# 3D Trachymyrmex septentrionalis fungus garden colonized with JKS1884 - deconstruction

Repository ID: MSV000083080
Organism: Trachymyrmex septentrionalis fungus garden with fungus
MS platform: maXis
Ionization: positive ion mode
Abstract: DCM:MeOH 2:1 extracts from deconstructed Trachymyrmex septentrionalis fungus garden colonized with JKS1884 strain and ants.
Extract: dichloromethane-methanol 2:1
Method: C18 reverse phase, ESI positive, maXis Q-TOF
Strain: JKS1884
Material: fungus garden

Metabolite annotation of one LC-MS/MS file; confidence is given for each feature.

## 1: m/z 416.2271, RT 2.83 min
STRONG, 50-100%: m/z 216.123 [C10H18NO4+]
MEDIUM, 10-50%: m/z 123.118 [C9H15+]; 159.066 [C7H11O4+]; 202.108 [C9H16NO4+]; 217.126
WEAK, 0-10%: m/z 95.089; 99.047; 102.094; 115.041; 143.036; 145.051; 176.094; 200.092; 203.108; 218.128; 242.139 [C12H20NO4+]; 284.187; 416.225 [C20H34NO8+ (precursor)]
Assignment: C20H34NO8+; most likely C20H33NO8 as [M+H]+. No structure assigned. Estimated probability 0.98.
Candidates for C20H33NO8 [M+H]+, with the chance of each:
- COC(=O)CCC(=O)OCCN1C(C)(C)CC(OC(=O)CCC(=O)O)CC1(C)C (in silico): 0.17
- none of these: 0.83

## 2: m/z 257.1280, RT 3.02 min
STRONG, 50-100%: m/z 214.074 [C12H10N2O2+•]
MEDIUM, 10-50%: m/z 215.078; 257.127 [C15H17N2O2+ (precursor)]
WEAK, 0-10%: m/z 102.093; 123.116; 145.049; 159.068; 174.054; 185.072; 199.050 [C11H7N2O2+ loss of C4H10]; 200.053; 202.108; 203.108; 204.069; 216.083
Assignment: The ion is C15H17N2O2+. Estimated probability 1.00.

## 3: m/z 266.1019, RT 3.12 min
STRONG, 50-100%: m/z 166.050 [C8H8NO3+]; 220.097 [C12H14NO3+ loss of CH2O2]
MEDIUM, 10-50%: m/z 178.052; 221.098
WEAK, 0-10%: m/z 109.065; 120.082; 134.101; 145.062; 164.034 [C8H6NO3+]; 165.053; 167.054; 173.100; 177.091 [C11H13O2+ loss of C2H3NO3]; 190.049 [C10H8NO3+ loss of C3H8O2]; 201.042; 220.068; 222.101; 248.091
Assignment: C13H16NO5+; most likely C13H15NO5 as [M+H]+. No structure assigned. Estimated probability 0.95.
Candidates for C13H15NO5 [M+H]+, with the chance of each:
- CC(C)C(C(=O)O)N1Cc2c(O)cc(O)cc2C1=O (in silico): 0.13
- Meyeroguilline A, O=C(O)CCCCN1Cc2c(O)cc(O)cc2C1=O: 0.05
- CCCC(C(=O)O)N1Cc2c(O)cc(O)cc2C1=O (in silico): 0.04
- none of these: 0.78

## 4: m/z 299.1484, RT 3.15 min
STRONG, 50-100%: m/z 203.070 [C12H11O3+ loss of C3H12O3]; 221.080 [C12H13O4+ loss of C3H10O2]
MEDIUM, 10-50%: m/z 105.071; 131.086 [C10H11+]; 147.082; 149.098; 157.102 [C12H13+]; 171.118 [C13H15+]; 175.077; 177.092 [C11H13O2+]; 189.128 [C13H17O+]; 199.112 [C14H15O+]; 200.115; 204.074; 217.123 [C14H17O2+ loss of CH6O4]; 222.085; 227.109 [C15H15O2+ loss of H8O4]; 245.116 [C15H17O3+ loss of 3 H2O]
Assignment: Level 2: Hydroheptilidic-acid | C15H22O6 | [M+H]+ | CC(C)C1CCC2(O)COC(=O)C2C1C=C(CO)C(=O)O

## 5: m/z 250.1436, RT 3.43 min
STRONG, 50-100%: m/z 123.045 [C7H7O2+]; 136.076 [C8H10NO+]
MEDIUM, 10-50%: m/z 95.050 [C6H7O+]; 119.051; 137.081; 147.044 [C9H7O2+]; 165.054
WEAK, 0-10%: m/z 99.044; 103.055 [C8H7+]; 107.052; 109.067; 117.074; 120.055; 131.083; 159.115; 160.084; 185.010; 187.148
Assignment: The ion is C14H20NO3+. Class: Carboxylic acids and derivatives. Estimated probability 0.98.

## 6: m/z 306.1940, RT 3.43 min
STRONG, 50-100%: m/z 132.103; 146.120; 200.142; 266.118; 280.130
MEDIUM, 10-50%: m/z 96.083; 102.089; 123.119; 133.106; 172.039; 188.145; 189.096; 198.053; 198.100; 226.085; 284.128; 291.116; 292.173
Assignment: Not annotated.

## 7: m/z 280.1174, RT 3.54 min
STRONG, 50-100%: m/z 178.050 [C9H8NO3+]
MEDIUM, 10-50%: m/z 192.065 [C10H10NO3+ loss of C4H8O2]; 234.112 [C13H16NO3+ loss of CH2O2]
WEAK, 0-10%: m/z 123.046; 151.040; 163.040; 164.035; 166.050 [C8H8NO3+]; 179.053; 193.068; 235.116
Assignment: C14H18NO5+; most likely C14H17NO5 as [M+H]+. No structure assigned. Class: Carboxylic acids and derivatives. Estimated probability 1.00.
Candidates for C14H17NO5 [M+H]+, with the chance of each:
- CC(C)CC(C(=O)O)N1Cc2c(O)cc(O)cc2C1=O (in silico): 0.22
- none of these: 0.78

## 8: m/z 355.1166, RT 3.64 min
STRONG, 50-100%: m/z 239.071 [C15H11O3+]; 281.080 [C17H13O4+ loss of C3H6O2]
MEDIUM, 10-50%: m/z 114.130; 207.078; 220.097; 221.100; 240.073; 249.090 [C17H13O2+]; 250.095; 253.084; 254.087; 266.060; 267.102 [C17H15O3+ loss of C3H4O3]; 277.085; 282.088 [C17H14O4+•]; 308.102; 309.109; 355.115 [C20H19O6+ (precursor)]
Assignment: C20H19O6+; most likely C20H18O6 as [M+H]+. No structure assigned. Estimated probability 0.93.
Candidates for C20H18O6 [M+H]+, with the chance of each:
- Viridiol, COC1C(O)c2coc3c2C(C)(c2ccc4c(c2C3=O)CCC4=O)C1O: 0.38
- B-norviridiol lactone, COC1C(O)c2coc(=O)c3c2C(C)(c2ccc4c(c2-3)CCC4=O)C1O: 0.06
- none of these: 0.56

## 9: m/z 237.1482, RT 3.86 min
STRONG, 50-100%: m/z 125.023 [C6H5O3+]; 139.039 [C7H7O3+ loss of C7H14]; 153.054 [C8H9O3+ loss of C6H12]; 219.065
MEDIUM, 10-50%: m/z 107.015; 107.055; 121.030 [C7H5O2+]; 135.081 [C9H11O+]; 140.045; 167.036; 167.074; 173.130; 191.071; 220.066
WEAK, 0-10%: m/z 131.088; 137.130; 149.061 [C9H9O2+ loss of C5H12O]; 191.142
Assignment: C14H21O3+; most likely C14H20O3 as [M+H]+. No structure assigned. Estimated probability 0.94.
Candidates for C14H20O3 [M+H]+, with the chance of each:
- 3-[(E)-dec-1-enyl]furan-2,5-dione, CCCCCCCCC=CC1=CC(=O)OC1=O: 0.19
- 3-(8-methylnon-1-enyl)furan-2,5-dione, CC(C)CCCCCC=CC1=CC(=O)OC1=O: 0.04
- none of these: 0.77

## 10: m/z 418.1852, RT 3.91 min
STRONG, 50-100%: m/z 297.148 [C19H21O3+]
MEDIUM, 10-50%: m/z 143.049 [C10H7O+]; 251.143 [C18H19O+]; 298.152; 354.174; 372.177
WEAK, 0-10%: m/z 143.085; 158.063; 184.137; 203.108 [C13H15O2+]; 232.062 [C12H10NO4+]; 239.142; 252.157; 309.157; 325.139; 326.174; 355.178; 400.171
Assignment: The ion is C22H28NO7+. Estimated probability 0.97.

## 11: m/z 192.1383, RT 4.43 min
STRONG, 50-100%: m/z 119.049 [C8H7O+ loss of C4H11N]
MEDIUM, 10-50%: m/z 109.064 [C7H9O+ loss of C5H9N]; 120.056 [C8H8O+•]
WEAK, 0-10%: m/z 103.055; 107.044; 121.054; 129.064; 133.066; 134.014; 135.045; 141.024; 144.949; 147.081; 147.119; 152.912; 155.058; 162.055; 192.138 [C12H18NO+ (precursor)]
Assignment: The ion is C12H18NO+. Class: Benzene and substituted derivatives. Estimated probability 1.00.

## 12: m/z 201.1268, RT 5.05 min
STRONG, 50-100%: m/z 144.057 [C10H8O+•]; 145.065 [C10H9O+ loss of C4H8]; 158.072 [C11H10O+•]; 173.096 [C12H13O+ loss of C2H4]
MEDIUM, 10-50%: m/z 105.071; 107.050 [C7H7O+ loss of C7H10]; 115.057; 117.073; 131.051; 132.061; 133.066; 134.070; 145.102 [C11H13+ loss of C3H4O]; 155.059; 155.088; 159.077; 174.098; 201.126 [C14H17O+ (precursor)]
Assignment: The ion is C14H17O+. Estimated probability 0.94.

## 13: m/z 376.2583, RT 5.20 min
STRONG, 50-100%: m/z 376.258 [C21H34N3O3+ (precursor)]
MEDIUM, 10-50%: m/z 209.128 [C11H17N2O2+]; 218.128 [C12H16N3O+]; 275.174 [C16H23N2O2+]; 292.201 [C16H26N3O2+ loss of C5H8O]; 293.187 [C16H25N2O3+ loss of C5H9N]; 302.186 [C17H24N3O2+ loss of C4H10O]
WEAK, 0-10%: m/z 125.071 [C6H9N2O+]; 126.056 [C6H8NO2+]; 208.145 [C11H18N3O+]; 210.129; 219.114 [C12H15N2O2+]; 274.189; 276.178; 294.189; 303.189; 343.225; 358.248 [C21H32N3O2+ loss of H2O]
Assignment: The ion is C21H34N3O3+. Estimated probability 0.94.

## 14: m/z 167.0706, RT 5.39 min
STRONG, 50-100%: m/z 123.044 [C7H7O2+ loss of C2H4O]
MEDIUM, 10-50%: m/z 95.050 [C6H7O+ loss of C3H4O2]; 121.029 [C7H5O2+ loss of C2H6O]; 151.076
WEAK, 0-10%: m/z 96.052; 103.056; 105.071 [C8H9+ loss of CH2O3]; 107.050; 108.060; 110.035; 111.043; 121.066; 122.033; 123.081 [C8H11O+ loss of CO2]; 124.046; 131.052; 139.040; 149.060 [C9H9O2+ loss of H2O]
Assignment: Tentative composition C9H11O3+. Estimated probability 0.53.

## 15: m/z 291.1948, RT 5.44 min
STRONG, 50-100%: m/z 107.052; 245.190 [C17H25O+ loss of CH2O2]
MEDIUM, 10-50%: m/z 95.050 [C6H7O+]; 105.070 [C8H9+]; 109.030; 123.046; 125.096 [C8H13O+]; 135.080 [C9H11O+]; 151.111 [C10H15O+]; 161.097 [C11H13O+]; 175.112 [C12H15O+]; 177.128 [C12H17O+]; 188.120 [C13H16O+•]; 191.106 [C12H15O2+]; 193.122 [C12H17O2+ loss of C6H10O]; 246.192; 263.203; 273.184 [C18H25O2+ loss of H2O]
Assignment: The ion is C18H27O3+. Estimated probability 0.99.

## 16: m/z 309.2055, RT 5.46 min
STRONG, 50-100%: m/z 245.190 [C17H25O+ loss of CH2O2 + H2O]
MEDIUM, 10-50%: m/z 105.071 [C8H9+]; 107.089; 109.033; 109.101 [C8H13+]; 119.090; 133.101 [C10H13+]; 147.118 [C11H15+]; 151.116; 159.116; 161.095; 165.092 [C10H13O2+]; 175.112 [C12H15O+]; 177.130; 193.121; 217.196 [C16H25+ loss of C2H4O4]; 246.192; 263.200 [C17H27O2+ loss of CH2O2]
Assignment: The ion is C18H29O4+. Estimated probability 0.97.
Candidates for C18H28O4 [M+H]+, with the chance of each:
- CC(C)CC1C(=O)OC2OC3(C)CCC4C(C)CCC1C24O3: 0.31
- CCCCC1C(=O)OC2OC3(C)CCC4C(C)CCC1C24O3: 0.24
- CC1CCC2C(=O)CC3C(C)(C(=O)O)CCCC3(C)C2(O)C1: 0.03
- none of these: 0.42

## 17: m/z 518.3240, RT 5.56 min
STRONG, 50-100%: m/z 184.072 [C9H12O4+•]
MEDIUM, 10-50%: m/z 104.108; 185.078; 515.262; 516.267
WEAK, 0-10%: m/z 121.026; 123.123; 125.000 [C2H6O4P+]; 140.056; 159.118; 191.104; 193.101; 199.033; 255.163; 263.241; 281.140; 337.266; 518.320 [C26H49NO7P+ (precursor)]
Assignment: [M+H]+ of LPC 18:3, C26H48NO7P (rule-based lipid annotation).

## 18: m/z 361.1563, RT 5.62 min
STRONG, 50-100%: m/z 217.097 [C12H13N2O2+]; 218.104 [C12H14N2O2+•]
MEDIUM, 10-50%: m/z 107.050 [C7H7O+]; 153.037 [C8H9OS+]; 160.075; 188.072 [C11H10NO2+]; 245.093 [C13H13N2O3+]; 246.099 [C13H14N2O3+•]
WEAK, 0-10%: m/z 112.068; 125.071 [C6H9N2O+]; 148.076 [C9H10NO+]; 159.058 [C6H11N2OS+]; 176.067; 187.051 [C10H7N2O2+]; 189.077; 189.101; 203.081; 293.097
Assignment: Level 3: C19H24N2O3S | [M+H]+ | Fusaperazine E or isomer | CSC1C(=O)N(C)C(=Cc2ccc(OCC=C(C)C)cc2)C(=O)N1C

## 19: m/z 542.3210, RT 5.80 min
STRONG, 50-100%: m/z 483.247 [C23H41NaO7P+ loss of C3H9N]
MEDIUM, 10-50%: m/z 104.108; 146.982 [C2H5NaO4P+]; 337.271 [C19H38NaO3+]; 484.249
WEAK, 0-10%: m/z 105.112; 123.122; 164.993; 184.073; 256.132; 337.205; 338.274; 355.197; 359.254; 439.224; 484.202; 485.250; 542.321 [C26H50NNaO7P+ (precursor)]
Assignment: C26H50NNaO7P+; most likely C26H50NO7P as [M+Na]+. No structure assigned. Estimated probability 0.99.

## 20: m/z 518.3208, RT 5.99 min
STRONG, 50-100%: m/z 459.247 [C21H41NaO7P+ loss of C3H9N]
MEDIUM, 10-50%: m/z 104.108 [C5H14NO+]; 146.983 [C2H5NaO4P+]; 313.273 [C19H37O3+]; 460.250
WEAK, 0-10%: m/z 109.101 [C8H13+]; 164.989; 184.073; 240.101; 314.276; 315.277; 415.219; 416.221; 459.171; 461.252; 518.320 [C24H50NNaO7P+ (precursor)]
Assignment: Tentative: LPC 16:0 (C24H50NO7P, [M+Na]+).

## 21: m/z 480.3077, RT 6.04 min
STRONG, 50-100%: m/z 339.290 [C21H39O3+]
MEDIUM, 10-50%: m/z 98.105; 109.103; 111.116; 135.115; 139.112 [C9H15O+]; 149.136; 340.293
WEAK, 0-10%: m/z 99.082; 121.102 [C9H13+]; 151.157; 188.156; 189.126; 208.010; 247.242 [C18H31+]; 308.290; 339.257; 371.221 [C16H36O7P+]
Assignment: [M+H]+ of LPE 18:1, C23H46NO7P (rule-based lipid annotation).

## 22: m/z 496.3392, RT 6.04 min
STRONG, 50-100%: m/z 236.148
MEDIUM, 10-50%: m/z 184.074 [C5H15NO4P+]
WEAK, 0-10%: m/z 104.107 [C5H14NO+]; 125.002; 162.109; 185.076; 237.152; 313.270; 436.376; 478.330; 480.368; 481.369; 496.337 [C24H51NO7P+ (precursor)]
Assignment: lysophosphatidylcholine; LPC 16:0; C24H50NO7P; [M+H]+.

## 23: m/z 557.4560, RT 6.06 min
STRONG, 50-100%: m/z 557.457 [C36H61O4+ (precursor)]
MEDIUM, 10-50%: m/z 119.086 [C9H11+]; 131.085 [C10H11+]; 145.103; 147.116 [C11H15+]; 161.131; 171.117 [C13H15+]; 175.148 [C13H19+]; 189.165 [C14H21+]; 201.163 [C15H21+]; 279.231 [C18H31O2+]; 303.233 [C20H31O2+]; 317.245; 521.436 [C36H57O2+ loss of 2 H2O]
WEAK, 0-10%: m/z 185.133 [C14H17+]; 265.215; 387.321; 539.446 [C36H59O3+ loss of H2O]
Assignment: The ion is C36H61O4+. Estimated probability 0.99.

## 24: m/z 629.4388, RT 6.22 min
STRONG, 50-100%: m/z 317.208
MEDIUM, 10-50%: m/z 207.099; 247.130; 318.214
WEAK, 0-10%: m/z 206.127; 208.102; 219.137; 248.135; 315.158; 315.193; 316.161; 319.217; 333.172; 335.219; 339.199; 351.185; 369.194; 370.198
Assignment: Unassigned.

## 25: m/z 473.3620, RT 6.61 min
STRONG, 50-100%: m/z 427.357 [C29H47O2+ loss of CH2O2]
MEDIUM, 10-50%: m/z 133.100; 135.117 [C10H15+]; 163.150; 187.148 [C14H19+]; 189.163; 201.163 [C15H21+]; 202.168; 203.178; 205.156; 207.176 [C14H23O+]; 331.267; 357.278 [C24H37O2+]; 409.346 [C29H45O+ loss of CH2O2 + H2O]; 428.361
WEAK, 0-10%: m/z 147.122; 301.212; 391.336 [C29H43+ loss of CH6O4]
Assignment: C30H49O4+; most likely C30H48O4 as [M+H]+. No structure assigned. Estimated probability 0.93.
Candidates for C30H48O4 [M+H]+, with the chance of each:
- Hederagenin, CC1(C)CCC2(C(=O)O)CCC3(C)C(=CCC4C5(C)CCC(O)C(C)(CO)C5CCC43C)C2C1: 0.15
- Maslinic acid, CC1(C)CCC2(C(=O)O)CCC3(C)C(=CCC4C5(C)CC(O)C(O)C(C)(C)C5CCC43C)C2C1: 0.10
- 24-hydroxyursolic acid, CC1CCC2(C(=O)O)CCC3(C)C(=CCC4C5(C)CCC(O)C(C)(CO)C5CCC43C)C2C1C: 0.04
- CC1(C(=O)O)C=C2C3CCC4C5(CO)CCC(O)C(C)(C)C5CCC4(C)C3(C)CCC2(C)CC1: 0.04
- Corosolic acid, CC1CCC2(C(=O)O)CCC3(C)C(=CCC4C5(C)CC(O)C(O)C(C)(C)C5CCC43C)C2C1C: 0.03
- none of these: 0.64

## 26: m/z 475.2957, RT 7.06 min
STRONG, 50-100%: m/z 251.047 [C12H12O4P+]; 307.109 [C16H20O4P+]; 363.172 [C20H28O4P+]
MEDIUM, 10-50%: m/z 252.050; 308.112; 364.176
WEAK, 0-10%: m/z 147.118; 175.017; 269.058; 309.112; 365.175; 381.181; 419.237
Assignment: C28H44O4P+; most likely C28H43O4P as [M+H]+. No structure assigned. Estimated probability 0.90.
Candidates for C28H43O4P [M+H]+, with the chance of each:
- bis(2,4-ditert-butylphenyl) hydrogen phosphate, CC(C)(C)c1ccc(OP(=O)(O)Oc2ccc(C(C)(C)C)cc2C(C)(C)C)c(C(C)(C)C)c1: 0.30
- bis(2,6-ditert-butylphenyl) hydrogen phosphate, CC(C)(C)c1cccc(C(C)(C)C)c1OP(=O)(O)Oc1c(C(C)(C)C)cccc1C(C)(C)C: 0.07
- CC(C)(C)CC(C)(C)c1ccc(OP(=O)(O)Oc2ccc(C(C)(C)CC(C)(C)C)cc2)cc1: 0.04
- bis(3,5-ditert-butylphenyl) hydrogen phosphate, CC(C)(C)c1cc(OP(=O)(O)Oc2cc(C(C)(C)C)cc(C(C)(C)C)c2)cc(C(C)(C)C)c1: 0.03
- none of these: 0.56

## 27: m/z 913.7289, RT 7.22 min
STRONG, 50-100%: m/z 191.179 [C14H23+]; 203.179 [C15H23+]; 249.184; 411.361 [C29H47O+]; 439.356 [C30H47O2+]
MEDIUM, 10-50%: m/z 163.148 [C12H19+]; 189.164 [C14H21+]; 192.183; 205.195 [C15H25+]; 412.366; 440.362
WEAK, 0-10%: m/z 204.185; 217.195 [C16H25+]; 231.210 [C17H27+]; 235.169 [C15H23O2+]; 247.171 [C16H23O2+]; 250.187; 393.351 [C29H45+]
Assignment: The ion is C60H97O6+. Estimated probability 0.96.

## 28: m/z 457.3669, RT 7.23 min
STRONG, 50-100%: m/z 163.149 [C12H19+]; 175.149 [C13H19+]; 189.164 [C14H21+]; 203.180 [C15H23+]; 411.363 [C29H47O+ loss of CH2O2]
MEDIUM, 10-50%: m/z 107.086 [C8H11+]; 133.103; 135.114; 147.114; 149.132; 161.134; 177.166; 191.179 [C14H23+]; 201.160; 207.175 [C14H23O+]; 231.213; 297.255; 412.368
Assignment: C30H49O3+; most likely C30H48O3 as [M+H]+. No structure assigned. Class: Prenol lipids. Estimated probability 0.93.
Candidates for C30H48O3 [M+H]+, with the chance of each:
- Oleanolic acid, CC1(C)CCC2(C(=O)O)CCC3(C)C(=CCC4C5(C)CCC(O)C(C)(C)C5CCC43C)C2C1: 0.30
- Ursolic acid, CC1CCC2(C(=O)O)CCC3(C)C(=CCC4C5(C)CCC(O)C(C)(C)C5CCC43C)C2C1C: 0.15
- CC(C)=C1CCC2(C(=O)O)CCC3(C)C(CCC4C5(C)CCC(O)C(C)(C)C5CCC43C)C12: 0.08
- 28-oxoallobetulin, CC1(C)CCC23CCC4(C)C(CCC5C6(C)CCC(O)C(C)(C)C6CCC54C)C2C1OC3=O: 0.04
- Maprounic acid, CC1(C)CCC2(C(=O)O)CC=C3C(C)(CCC4C3(C)CCC3C(C)(C)C(O)CCC43C)C2C1: 0.03
- none of these: 0.40

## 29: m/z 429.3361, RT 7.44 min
STRONG, 50-100%: m/z 173.096 [C12H13O+]; 191.108 [C12H15O2+]
MEDIUM, 10-50%: m/z 105.073; 107.090; 119.079; 133.102 [C10H13+]; 135.118; 145.101 [C11H13+]; 147.117 [C11H15+]; 149.133 [C11H17+]; 175.112 [C12H15O+]; 185.134 [C14H17+]; 189.091 [C12H13O2+]; 192.111; 197.136; 201.159; 241.195 [C18H25+]; 269.196
Assignment: The ion is C28H45O3+. Estimated probability 1.00.
Candidates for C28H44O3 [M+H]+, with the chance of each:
- Ergosterol peroxide, CC(C)C(C)C=CC(C)C1CCC2C1(C)CCC1C23C=CC2(CC(O)CCC12C)OO3: 0.22
- 3beta,5alpha-dihydroxyergosta-7,22-dien-6-one, CC(C)C(C)C=CC(C)C1CCC2C3=CC(=O)C4(O)CC(O)CCC4(C)C3CCC21C: 0.22
- Ananstrep C, CC(C)C(C)C=CC(C)C1CCC2C3=C(CCC21C)C1(C)CCC(O)CC12OC2C3O: 0.07
- none of these: 0.49
